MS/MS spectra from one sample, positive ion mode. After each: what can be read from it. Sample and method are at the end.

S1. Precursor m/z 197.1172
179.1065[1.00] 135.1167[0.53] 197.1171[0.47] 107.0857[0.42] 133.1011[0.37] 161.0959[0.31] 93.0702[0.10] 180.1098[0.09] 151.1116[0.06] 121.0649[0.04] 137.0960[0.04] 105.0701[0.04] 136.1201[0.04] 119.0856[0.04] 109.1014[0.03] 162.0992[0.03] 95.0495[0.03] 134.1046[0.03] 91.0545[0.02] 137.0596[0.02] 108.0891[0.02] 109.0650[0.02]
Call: The precursor loses H2O (water) to 179.1065. [M+H]+, C11H16O3, OC1CC(C)(C)C2=CC(=O)OC2(C)C1, Loliolide [level 2]. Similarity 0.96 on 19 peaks. RT 135 s.

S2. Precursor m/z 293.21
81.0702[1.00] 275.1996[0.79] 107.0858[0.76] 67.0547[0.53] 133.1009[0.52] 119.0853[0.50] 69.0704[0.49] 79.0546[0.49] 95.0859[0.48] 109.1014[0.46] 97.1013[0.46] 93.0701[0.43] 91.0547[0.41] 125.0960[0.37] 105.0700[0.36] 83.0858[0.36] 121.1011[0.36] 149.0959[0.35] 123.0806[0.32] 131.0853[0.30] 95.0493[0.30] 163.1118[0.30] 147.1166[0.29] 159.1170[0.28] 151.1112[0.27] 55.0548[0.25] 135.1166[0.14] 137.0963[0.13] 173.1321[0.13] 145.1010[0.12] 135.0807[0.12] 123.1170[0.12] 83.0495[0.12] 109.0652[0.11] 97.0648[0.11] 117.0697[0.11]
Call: C18H32O5, seen as [M+H-2H2O]+: FA 18:2;O3. RT 199 s.

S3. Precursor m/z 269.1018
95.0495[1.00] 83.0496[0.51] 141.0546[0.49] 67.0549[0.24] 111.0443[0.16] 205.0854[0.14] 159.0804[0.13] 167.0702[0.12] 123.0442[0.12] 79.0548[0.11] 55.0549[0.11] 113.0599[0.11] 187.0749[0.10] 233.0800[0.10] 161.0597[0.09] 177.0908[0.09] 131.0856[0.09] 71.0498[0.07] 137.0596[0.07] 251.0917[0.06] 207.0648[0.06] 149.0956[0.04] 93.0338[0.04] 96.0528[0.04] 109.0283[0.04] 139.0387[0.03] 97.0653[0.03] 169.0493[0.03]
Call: No annotation. RT 139 s.

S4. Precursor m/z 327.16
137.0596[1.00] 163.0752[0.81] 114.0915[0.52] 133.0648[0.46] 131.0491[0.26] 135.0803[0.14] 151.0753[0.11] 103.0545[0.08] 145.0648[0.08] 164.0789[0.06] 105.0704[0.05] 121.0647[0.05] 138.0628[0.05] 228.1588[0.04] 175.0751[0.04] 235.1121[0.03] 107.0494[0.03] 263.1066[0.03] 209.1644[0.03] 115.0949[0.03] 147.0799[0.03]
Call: Fragment formulas: 163.0752 C10H11O2+, 137.0596 C8H9O2+, 133.0648 C9H9O+. Level 2: Secoisolariciresinol | C20H26O6 | [M+H-2H2O]+ | COc1cc(CC(CO)C(CO)Cc2ccc(O)c(OC)c2)ccc1O. RT 162 s.

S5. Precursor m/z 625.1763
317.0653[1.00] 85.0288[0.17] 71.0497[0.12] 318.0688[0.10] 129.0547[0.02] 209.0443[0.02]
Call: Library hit: isorhamnetin-3-O-rutinoside; C28H32O16; [M+H]+; COc1cc(-c2oc3cc(O)cc(O)c3c(=O)c2OC2OC(COC3OC(C)C(O)C(O)C3O)C(O)C(O)C2O)ccc1O. A positional isomer or stereoisomer could give the same spectrum. RT 126 s.

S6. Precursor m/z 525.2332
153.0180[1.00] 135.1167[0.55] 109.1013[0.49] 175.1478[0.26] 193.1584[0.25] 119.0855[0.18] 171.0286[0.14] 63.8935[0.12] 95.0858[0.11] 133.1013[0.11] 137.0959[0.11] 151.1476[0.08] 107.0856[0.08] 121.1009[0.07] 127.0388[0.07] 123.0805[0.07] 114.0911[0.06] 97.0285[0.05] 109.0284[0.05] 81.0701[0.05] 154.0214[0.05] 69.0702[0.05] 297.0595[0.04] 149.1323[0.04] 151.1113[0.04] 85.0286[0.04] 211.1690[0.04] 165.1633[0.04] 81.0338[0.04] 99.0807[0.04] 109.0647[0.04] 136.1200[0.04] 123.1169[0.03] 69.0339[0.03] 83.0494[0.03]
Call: [M+H]+ of C26H36O11; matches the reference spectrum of CC1=C(CCC(C)OC2OC(COC(=O)c3cc(O)c(O)c(O)c3)C(O)C(O)C2O)C(C)(C)CC(=O)C1. The spectrum does not separate it from CC1=CC(=O)CC(C)(C)C1CCC(C)OC1OC(COC(=O)c2cc(O)c(O)c(O)c2)C(O)C(O)C1O. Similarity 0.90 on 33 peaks. RT 149 s.

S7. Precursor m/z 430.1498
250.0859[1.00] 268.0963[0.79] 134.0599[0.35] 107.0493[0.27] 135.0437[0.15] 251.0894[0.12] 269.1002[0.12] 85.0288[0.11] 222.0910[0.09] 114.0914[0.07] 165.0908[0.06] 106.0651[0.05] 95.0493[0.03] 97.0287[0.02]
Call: Neutral losses: C6H10O5 (an anhydrohexose) to 268.0963, C6H12O6 (a hexose) to 250.0859. Level 3: C22H23NO8 | [M+H]+ | Acuminaminoside or isomer | Nc1oc2ccccc2c1C(=O)Cc1ccccc1OC1OC(CO)C(O)C(O)C1O. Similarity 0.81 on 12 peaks. RT 177 s.

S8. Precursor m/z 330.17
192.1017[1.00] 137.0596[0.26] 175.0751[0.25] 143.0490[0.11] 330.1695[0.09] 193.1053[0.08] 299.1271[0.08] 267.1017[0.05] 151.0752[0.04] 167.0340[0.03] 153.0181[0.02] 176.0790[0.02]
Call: [M+H]+ of Reticuline (C19H23NO4); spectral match. COc1ccc(CC2c3cc(O)c(OC)cc3CCN2C)cc1O. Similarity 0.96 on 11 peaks. RT 104 s.

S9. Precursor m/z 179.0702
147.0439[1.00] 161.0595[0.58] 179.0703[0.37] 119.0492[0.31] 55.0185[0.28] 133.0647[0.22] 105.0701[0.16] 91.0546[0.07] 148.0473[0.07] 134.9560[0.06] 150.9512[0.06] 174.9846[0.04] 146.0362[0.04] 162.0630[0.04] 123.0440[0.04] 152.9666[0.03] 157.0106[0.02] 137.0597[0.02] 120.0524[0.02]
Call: Peaks explained: 161.0595 C10H9O2+, 147.0439 C9H7O2+. Neutral formula C10H10O3 ([M+H]+); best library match Coniferyl aldehyde, SMILES COc1cc(C=CC=O)ccc1O. RT 140 s.

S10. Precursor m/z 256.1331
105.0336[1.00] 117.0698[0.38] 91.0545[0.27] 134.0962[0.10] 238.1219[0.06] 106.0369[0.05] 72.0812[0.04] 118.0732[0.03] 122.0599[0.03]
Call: N-Benzoyl-L-phenylalaninol, C16H17NO2, [M+H]+, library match (level 2). SMILES O=C(NC(CO)Cc1ccccc1)c1ccccc1. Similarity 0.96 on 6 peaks. RT 190 s.

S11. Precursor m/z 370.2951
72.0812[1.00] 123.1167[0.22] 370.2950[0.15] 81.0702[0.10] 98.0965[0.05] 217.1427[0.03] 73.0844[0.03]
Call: Fragments: 123.1167 C9H15+, 98.0965 C6H12N+, 81.0702 C6H9+, 72.0812 C4H10N+. Level 2: Methyl 1,2,2,6,6-pentamethyl-4-piperidinyl sebacate | C21H39NO4 | [M+H]+ | COC(=O)CCCCCCCCC(=O)OC1CC(C)(C)N(C)C(C)(C)C1. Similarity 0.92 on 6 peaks. RT 219 s.

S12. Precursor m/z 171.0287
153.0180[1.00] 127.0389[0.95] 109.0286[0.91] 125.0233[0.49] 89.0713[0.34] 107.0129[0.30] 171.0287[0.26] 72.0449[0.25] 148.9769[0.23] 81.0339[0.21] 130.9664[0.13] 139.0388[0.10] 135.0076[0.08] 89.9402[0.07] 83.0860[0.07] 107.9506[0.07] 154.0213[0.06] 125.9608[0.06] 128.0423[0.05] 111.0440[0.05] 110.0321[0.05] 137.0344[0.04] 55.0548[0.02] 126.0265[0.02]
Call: C7H6O5, seen as [M+H]+. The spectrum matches Gallic acid, O=C(O)c1cc(O)c(O)c(O)c1 (MSI level 2). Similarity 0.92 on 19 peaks. RT 81 s.

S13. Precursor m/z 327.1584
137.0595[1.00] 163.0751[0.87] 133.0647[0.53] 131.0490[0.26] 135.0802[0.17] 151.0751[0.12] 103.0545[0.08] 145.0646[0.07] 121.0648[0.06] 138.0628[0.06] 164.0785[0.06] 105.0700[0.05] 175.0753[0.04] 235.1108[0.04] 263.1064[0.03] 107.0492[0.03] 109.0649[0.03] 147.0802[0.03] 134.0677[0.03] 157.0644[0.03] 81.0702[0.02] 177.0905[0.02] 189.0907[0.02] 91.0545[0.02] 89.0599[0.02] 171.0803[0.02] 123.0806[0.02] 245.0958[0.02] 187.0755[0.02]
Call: Main product ions: 163.0751 C10H11O2+, 137.0595 C8H9O2+. [M+H-2H2O]+ of Secoisolariciresinol (C20H26O6); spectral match. COc1cc(CC(CO)C(CO)Cc2ccc(O)c(OC)c2)ccc1O. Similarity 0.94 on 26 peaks. RT 215 s.

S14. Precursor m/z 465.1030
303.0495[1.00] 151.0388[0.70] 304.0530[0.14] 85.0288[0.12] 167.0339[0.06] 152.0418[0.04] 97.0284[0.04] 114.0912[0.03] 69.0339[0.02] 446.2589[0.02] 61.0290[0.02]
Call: Tentative: Hyperoside (C21H20O12, [M+H]+), O=c1c(OC2OC(CO)C(O)C(O)C2O)c(-c2ccc(O)c(O)c2)oc2cc(O)cc(O)c12, or a close isomer. Ambiguous: Isoquercitroside (O=c1c(OC2OC(C(O)CO)C(O)C2O)c(-c2ccc(O)c(O)c2)oc2cc(O)cc(O)c12) fits too. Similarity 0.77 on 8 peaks. RT 118 s.

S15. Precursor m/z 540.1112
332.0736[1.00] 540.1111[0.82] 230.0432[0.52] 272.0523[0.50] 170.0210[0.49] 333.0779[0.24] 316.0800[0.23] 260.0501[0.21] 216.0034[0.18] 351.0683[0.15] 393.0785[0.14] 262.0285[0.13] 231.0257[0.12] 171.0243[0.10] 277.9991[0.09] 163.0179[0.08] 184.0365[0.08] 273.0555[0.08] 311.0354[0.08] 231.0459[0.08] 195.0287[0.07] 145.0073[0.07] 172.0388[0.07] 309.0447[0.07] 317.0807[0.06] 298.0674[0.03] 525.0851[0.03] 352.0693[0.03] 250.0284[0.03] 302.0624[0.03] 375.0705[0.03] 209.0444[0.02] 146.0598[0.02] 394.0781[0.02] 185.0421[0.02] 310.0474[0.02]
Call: Not annotated. RT 114 s.

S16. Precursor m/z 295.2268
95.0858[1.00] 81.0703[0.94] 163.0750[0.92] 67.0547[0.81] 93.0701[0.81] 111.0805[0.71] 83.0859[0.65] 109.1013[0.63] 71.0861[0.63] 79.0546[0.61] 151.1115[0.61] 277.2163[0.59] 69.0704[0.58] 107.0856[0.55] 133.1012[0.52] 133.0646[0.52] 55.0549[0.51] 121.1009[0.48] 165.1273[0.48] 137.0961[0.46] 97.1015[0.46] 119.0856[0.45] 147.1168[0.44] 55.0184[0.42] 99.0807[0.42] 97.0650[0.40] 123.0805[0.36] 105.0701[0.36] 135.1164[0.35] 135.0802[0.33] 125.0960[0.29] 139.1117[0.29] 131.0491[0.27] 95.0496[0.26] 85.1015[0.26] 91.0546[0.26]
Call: Peaks explained: 95.0858 C7H11+, 81.0703 C6H9+, 67.0547 C5H7+. C18H30O3, [M+H]+: FA 18:3;O or an isomer (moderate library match). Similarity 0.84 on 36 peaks. RT 216 s.

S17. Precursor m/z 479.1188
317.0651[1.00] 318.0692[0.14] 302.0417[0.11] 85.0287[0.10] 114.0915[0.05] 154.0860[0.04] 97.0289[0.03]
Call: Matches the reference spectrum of Isorhamnetin-3-O-glucoside. Formula C22H22O12, ion [M+H]+, structure Oc1cc(O)c2c(=O)c(OC3OC(CO)C(O)C(O)C3O)c(-c3ccc(O)c(OC)c3)oc2c1. Ambiguous: Azaleatin 3-O-glucoside (COc1cc(O)cc2oc(-c3ccc(O)c(O)c3)c(OC3OC(CO)C(O)C(O)C3O)c(=O)c12) fits too. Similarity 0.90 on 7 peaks. RT 133 s.

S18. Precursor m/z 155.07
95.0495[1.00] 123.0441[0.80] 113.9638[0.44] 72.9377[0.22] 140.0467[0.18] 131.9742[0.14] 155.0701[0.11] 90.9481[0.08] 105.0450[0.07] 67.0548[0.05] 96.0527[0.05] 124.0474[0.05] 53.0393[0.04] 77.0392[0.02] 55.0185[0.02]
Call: Fragments: 123.0441 C7H7O2+, 95.0495 C6H7O+, 67.0548 C5H7+, 53.0393 C4H5+. Neutral formula C8H10O3 ([M+H]+); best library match Hydroxytyrosol, SMILES OCCc1ccc(O)c(O)c1. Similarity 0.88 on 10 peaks. RT 119 s.

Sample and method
Source: Euphorbiaceae
Acquired on: Q-Exactive Plus
Preparation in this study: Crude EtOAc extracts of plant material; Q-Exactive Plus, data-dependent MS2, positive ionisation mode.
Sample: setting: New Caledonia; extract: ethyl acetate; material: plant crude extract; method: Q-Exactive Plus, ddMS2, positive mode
Study: New Caledonian Euphorbiaceae part1
